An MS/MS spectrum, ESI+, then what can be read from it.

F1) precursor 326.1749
{"mz_array": [128.0606, 129.0690, 155.0645, 157.0644, 201.0727, 245.0695, 269.1247, 279.7781, 308.1620, 326.1743], "intensity_array": [1471, 3101, 1364, 10000, 1711, 1230, 1230, 1256, 1818, 6362], "ion": ["C10H8+•", "C10H9+ (C10H15NO3 lost)", "", "C11H9O+ (C9H15NO2 lost)", "", "", "", "", "", "precursor"]}
What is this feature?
The ion is C20H24NO3+. (p = 0.99). RT = 4.5 min

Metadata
Sample origin: Homo sapiens
Instrument: maXis 4G
Preparation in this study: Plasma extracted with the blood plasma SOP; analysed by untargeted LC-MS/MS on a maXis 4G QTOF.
Clinical group: liver cirrhosis
Material: blood plasma
Study: Nobel twin study blood plasma
Keywords: blood, serum, twins, NAFLD, Cirrhosis
MassIVE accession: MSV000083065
